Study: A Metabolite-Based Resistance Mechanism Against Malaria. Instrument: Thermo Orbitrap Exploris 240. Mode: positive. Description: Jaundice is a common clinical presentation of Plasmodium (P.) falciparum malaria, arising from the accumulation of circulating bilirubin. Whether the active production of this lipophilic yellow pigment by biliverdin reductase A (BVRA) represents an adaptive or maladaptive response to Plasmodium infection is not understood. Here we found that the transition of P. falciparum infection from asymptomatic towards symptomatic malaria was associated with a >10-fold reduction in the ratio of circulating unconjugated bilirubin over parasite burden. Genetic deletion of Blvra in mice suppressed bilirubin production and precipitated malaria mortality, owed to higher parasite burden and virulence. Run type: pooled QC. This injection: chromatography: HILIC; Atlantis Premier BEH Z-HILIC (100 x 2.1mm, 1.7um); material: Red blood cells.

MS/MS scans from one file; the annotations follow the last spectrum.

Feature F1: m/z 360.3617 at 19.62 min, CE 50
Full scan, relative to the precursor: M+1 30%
58.065; 697 C3H8N+
70.090; 373
91.025; 425
91.054; 1000 C7H7+
Feature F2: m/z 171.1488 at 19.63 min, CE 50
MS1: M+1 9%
46.065; 716 C2H8N+
55.054; 499 C4H7+
57.070; 194 C4H9+
72.044; 1000 C3H6NO+
73.028; 193
83.085; 295 C6H11+ from *C1CCCCC1
86.034; 177
89.071; 677 C3H9N2O+
131.084; 187
171.151; 269 C9H19N2O+ (precursor)
Feature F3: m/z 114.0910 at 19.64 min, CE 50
44.049; 1000 C2H6N+
58.943; 60
59.905; 55
68.049; 66 C4H6N+
72.081; 95 C4H10N+
86.071; 106
114.092; 165 C6H12NO+ (precursor)
Feature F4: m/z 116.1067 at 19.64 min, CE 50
70.065; 1000 C4H8N+
72.081; 301 C4H10N+
98.096; 179 C6H12N+
Feature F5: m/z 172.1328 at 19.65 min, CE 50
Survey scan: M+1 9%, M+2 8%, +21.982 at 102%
59.034; 311
67.054; 1000 C5H7+
109.101; 821 C8H13+

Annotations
F1 (360.3617): Ion formula C25H46N+; adduct and structure open. Likely class: Benzene and substituted derivatives. Estimated probability 0.95.
F2 (171.1488): Best structure, with high confidence: 3-Cyclohexyl-1,1-dimethylurea, CN(C)C(=O)NC1CCCCC1 (C9H18N2O, [M+H]+). Likely class: Organic carbonic acids and derivatives.
Possible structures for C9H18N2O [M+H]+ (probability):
- 3-Cyclohexyl-1,1-dimethylurea, CN(C)C(=O)NC1CCCCC1, p=0.91
- not listed, p=0.09
F3 (114.0910): Ion formula C6H12NO+; adduct and structure open. Estimated probability 0.97.
F4 (116.1067): Ion formula C6H14NO+; adduct and structure open. Estimated probability 1.00.
F5 (172.1328): Ion formula C9H18NO2+; adduct and structure open. Estimated probability 0.99.
